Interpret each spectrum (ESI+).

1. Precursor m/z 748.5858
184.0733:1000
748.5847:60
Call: Ion C41H83NO8P+, likely [M+H]+ of C41H82NO8P; structure open. Eluted at 539 s. Collision energy 22.5.
Peak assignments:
184.0733 C5H15NO4P+
748.5847 C41H83NO8P+ (precursor)

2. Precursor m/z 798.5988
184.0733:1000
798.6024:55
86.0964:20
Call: Tentative composition C45H85NO8P+. Eluted at 539 s. Collision energy 22.5.
Peak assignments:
184.0733 C5H15NO4P+
798.6024 C45H85NO8P+ (precursor)

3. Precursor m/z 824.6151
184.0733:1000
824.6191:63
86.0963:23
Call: Ion C47H87NO8P+, likely [M+H]+ of C47H86NO8P; structure open. Eluted at 541 s. Collision energy 22.5.
Peak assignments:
184.0733 C5H15NO4P+
824.6191 C47H87NO8P+ (precursor)

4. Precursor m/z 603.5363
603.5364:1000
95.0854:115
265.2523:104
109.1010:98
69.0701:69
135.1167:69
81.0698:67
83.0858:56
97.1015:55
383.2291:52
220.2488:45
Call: Ion C39H71O4+, likely [M+H-H2O]+ of C39H72O5; structure open. Class: Glycerolipids. Eluted at 541 s. Collision energy 22.5.
Peak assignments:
69.0701 C5H9+
81.0698 C6H9+
83.0858 C6H11+
95.0854 C7H11+
97.1015 C7H13+
109.1010 C8H13+
135.1167 C10H15+
265.2523 C18H33O+
603.5364 C39H71O4+ (precursor)

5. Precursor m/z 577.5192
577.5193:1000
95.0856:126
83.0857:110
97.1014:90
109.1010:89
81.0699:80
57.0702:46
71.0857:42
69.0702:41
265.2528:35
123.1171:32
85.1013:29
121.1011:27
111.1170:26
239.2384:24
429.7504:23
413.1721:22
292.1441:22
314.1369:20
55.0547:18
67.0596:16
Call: Composition C37H69O4+; not identified further. Class: Glycerolipids. Eluted at 542 s. Collision energy 22.5.
Peak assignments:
55.0547 C4H7+
57.0702 C4H9+
69.0702 C5H9+
71.0857 C5H11+
81.0699 C6H9+
83.0857 C6H11+
85.1013 C6H13+
95.0856 C7H11+
97.1014 C7H13+
109.1010 C8H13+
111.1170 C8H15+
121.1011 C9H13+
123.1171 C9H15+
265.2528 C18H33O+
577.5193 C37H69O4+ (precursor)

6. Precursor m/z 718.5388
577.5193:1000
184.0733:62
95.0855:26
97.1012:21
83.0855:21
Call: Composition C39H77NO8P+; not identified further. Eluted at 543 s. Collision energy 22.5.
Peak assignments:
184.0733 C5H15NO4P+
577.5193 C37H69O4+

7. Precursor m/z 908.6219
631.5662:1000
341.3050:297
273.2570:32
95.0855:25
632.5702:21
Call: Level 3: PI 38:2 | C47H87O13P | [M+NH4]+. Eluted at 543 s. Collision energy 22.5.
Peak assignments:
341.3050 C21H41O3+
631.5662 C41H75O4+

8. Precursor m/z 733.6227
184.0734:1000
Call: Ion C41H86N2O6P+, likely [M+H]+ of C41H85N2O6P; structure open. Eluted at 543 s. Collision energy 22.5.
Peak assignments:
184.0734 C5H15NO4P+

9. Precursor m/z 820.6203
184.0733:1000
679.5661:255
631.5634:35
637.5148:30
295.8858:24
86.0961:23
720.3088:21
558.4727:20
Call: [M+H]+ of PC O-40:6, C48H86NO7P (rule-based lipid annotation). Eluted at 544 s. Collision energy 22.5.
Peak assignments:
184.0733 C5H15NO4P+

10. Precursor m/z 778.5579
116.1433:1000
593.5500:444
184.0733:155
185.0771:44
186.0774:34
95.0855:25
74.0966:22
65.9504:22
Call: [M+H]+ of PS 35:0, C41H80NO10P. Eluted at 546 s. Collision energy 22.5.
Peak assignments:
116.1433 C7H18N+
184.0733 C5H15NO4P+
593.5500 C38H73O4+

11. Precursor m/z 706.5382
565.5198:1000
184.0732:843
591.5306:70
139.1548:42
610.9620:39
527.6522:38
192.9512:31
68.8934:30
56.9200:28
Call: Formula only (level 4): ion C38H77NO8P+; adduct uncertain. Eluted at 546 s. Collision energy 22.5.
Peak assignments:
184.0732 C5H15NO4P+
565.5198 C36H69O4+

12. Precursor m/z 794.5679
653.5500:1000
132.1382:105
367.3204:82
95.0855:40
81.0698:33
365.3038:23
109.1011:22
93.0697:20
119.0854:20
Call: phosphatidylethanolamine; PE 40:5; C45H80NO8P; [M+H]+. Eluted at 547 s. Collision energy 22.5.
Peak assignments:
132.1382 C7H18NO+
367.3204 C23H43O3+
653.5500 C43H73O4+

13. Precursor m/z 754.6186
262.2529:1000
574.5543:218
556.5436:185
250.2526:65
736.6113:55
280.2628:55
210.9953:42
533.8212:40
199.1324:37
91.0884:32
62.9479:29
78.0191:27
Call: Formula only (level 4): C44H83NO8, [M+H]+. Eluted at 547 s. Collision energy 22.5.
Peak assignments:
250.2526 C17H32N+
262.2529 C18H32N+
280.2628 C18H34NO+
556.5436 C38H70NO+
574.5543 C38H72NO2+
736.6113 C44H82NO7+

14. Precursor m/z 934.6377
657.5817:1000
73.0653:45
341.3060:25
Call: phosphatidylinositol; PI 40:3; C49H89O13P; [M+NH4]+. Sum composition; the individual chains are not resolved. Eluted at 550 s. Collision energy 22.5.
Peak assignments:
73.0653 C4H9O+
657.5817 C43H77O4+

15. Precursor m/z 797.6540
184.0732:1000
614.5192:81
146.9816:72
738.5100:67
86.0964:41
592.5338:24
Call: [M+H]+ of SM 41:3;O2, C46H89N2O6P. Eluted at 552 s. Collision energy 22.5.
Peak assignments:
86.0964 C5H12N+
184.0732 C5H15NO4P+

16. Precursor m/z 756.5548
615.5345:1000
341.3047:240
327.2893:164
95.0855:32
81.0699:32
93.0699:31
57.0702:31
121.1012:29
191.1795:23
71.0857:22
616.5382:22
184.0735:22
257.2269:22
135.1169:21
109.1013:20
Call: phosphatidylethanolamine; PE 37:3; C42H78NO8P; [M+H]+. Eluted at 554 s. Collision energy 22.5.
Peak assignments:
327.2893 C20H39O3+
341.3047 C21H41O3+
615.5345 C40H71O4+

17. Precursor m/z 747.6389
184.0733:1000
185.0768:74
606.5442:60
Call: Ion C42H88N2O6P+, likely [M+H]+ of C42H87N2O6P; structure open. Eluted at 555 s. Collision energy 22.5.
Peak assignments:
184.0733 C5H15NO4P+

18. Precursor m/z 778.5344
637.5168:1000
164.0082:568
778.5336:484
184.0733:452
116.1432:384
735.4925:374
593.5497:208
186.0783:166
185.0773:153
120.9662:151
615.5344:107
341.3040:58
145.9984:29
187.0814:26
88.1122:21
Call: Composition C42H78NNaO8P+; not identified further. Class: Glycerophospholipids. Eluted at 556 s. Collision energy 22.5.
Peak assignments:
116.1432 C7H18N+
164.0082 C2H8NNaO4P+
341.3040 C21H41O3+
735.4925 C40H73NaO8P+
778.5336 C42H78NNaO8P+ (precursor)

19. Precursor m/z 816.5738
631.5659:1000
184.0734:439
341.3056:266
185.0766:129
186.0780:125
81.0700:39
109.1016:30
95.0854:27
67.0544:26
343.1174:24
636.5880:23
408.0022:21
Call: PS 38:2, C44H82NO10P, [M+H]+; phosphatidylserine by its class-specific fragments. Sum composition; the individual chains are not resolved. Eluted at 556 s. Collision energy 22.5.
Peak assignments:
341.3056 C21H41O3+
631.5659 C41H75O4+

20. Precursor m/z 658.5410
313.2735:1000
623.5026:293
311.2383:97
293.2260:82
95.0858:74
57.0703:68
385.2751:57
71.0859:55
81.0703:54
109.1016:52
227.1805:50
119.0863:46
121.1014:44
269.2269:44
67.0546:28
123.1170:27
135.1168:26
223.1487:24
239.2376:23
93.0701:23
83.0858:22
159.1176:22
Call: Fragments are those of a diacylglycerol. Mass fits DG 16:0_22:6, C41H68O5, as [M+NH4]+. Eluted at 557 s. Collision energy 22.5.
Peak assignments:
57.0703 C4H9+
71.0859 C5H11+
81.0703 C6H9+
95.0858 C7H11+
109.1016 C8H13+
119.0863 C9H11+
121.1014 C9H13+
227.1805 C17H23+
269.2269 C20H29+
293.2260 C22H29+
311.2383 C22H31O+
313.2735 C19H37O3+
385.2751 C25H37O3+
623.5026 C41H67O4+

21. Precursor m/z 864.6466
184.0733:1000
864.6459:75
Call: Lipid: PC 42:5 (C50H90NO8P, [M+H]+). Eluted at 557 s. Collision energy 22.5.
Peak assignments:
184.0733 C5H15NO4P+
864.6459 C50H91NO8P+ (precursor)

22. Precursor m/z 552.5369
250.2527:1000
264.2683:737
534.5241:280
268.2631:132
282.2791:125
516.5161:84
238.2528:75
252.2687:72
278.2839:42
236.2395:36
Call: Fragments are those of a ceramide. Mass fits Cer 35:1;O2, C35H69NO3, as [M+H]+. Eluted at 558 s. Collision energy 22.5.
Peak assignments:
238.2528 C16H32N+
250.2527 C17H32N+
252.2687 C17H34N+
264.2683 C18H34N+
268.2631 C17H34NO+
278.2839 C19H36N+
282.2791 C18H36NO+
516.5161 C35H66NO+
534.5241 C35H68NO2+

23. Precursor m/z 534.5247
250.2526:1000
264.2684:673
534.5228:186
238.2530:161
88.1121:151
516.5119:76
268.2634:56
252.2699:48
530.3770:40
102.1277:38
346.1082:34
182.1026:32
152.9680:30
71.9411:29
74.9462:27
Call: Composition C35H68NO2+; not identified further. Eluted at 558 s. Collision energy 22.5.
Peak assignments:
88.1121 C5H14N+
238.2530 C16H32N+
250.2526 C17H32N+
252.2699 C17H34N+
264.2684 C18H34N+
268.2634 C17H34NO+
516.5119 C35H66NO+
534.5228 C35H68NO2+ (precursor)

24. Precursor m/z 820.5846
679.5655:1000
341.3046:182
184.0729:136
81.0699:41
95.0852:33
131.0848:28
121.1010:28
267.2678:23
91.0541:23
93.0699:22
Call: Composition C47H83NO8P+; not identified further. Class: Glycerophospholipids. Eluted at 559 s. Collision energy 22.5.
Peak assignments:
81.0699 C6H9+
184.0729 C5H15NO4P+
341.3046 C21H41O3+
679.5655 C45H75O4+

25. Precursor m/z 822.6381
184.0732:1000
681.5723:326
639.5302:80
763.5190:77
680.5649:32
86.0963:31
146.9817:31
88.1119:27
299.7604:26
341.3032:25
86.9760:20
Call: [M+H]+ of PC O-40:5, C48H88NO7P. Eluted at 561 s. Collision energy 22.5.
Peak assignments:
184.0732 C5H15NO4P+
639.5302 C35H76O7P+

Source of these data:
Source: Homo sapiens
Acquired on: Thermo Q Exactive Orbitrap
Sample: strain: HepG2; method: Reversed phase; Acquity CSH C18 (100 x 2.1mm, 1.7um); material: HepG2 cells; time: 24 h; treatment: desaturase inhibitor
Study: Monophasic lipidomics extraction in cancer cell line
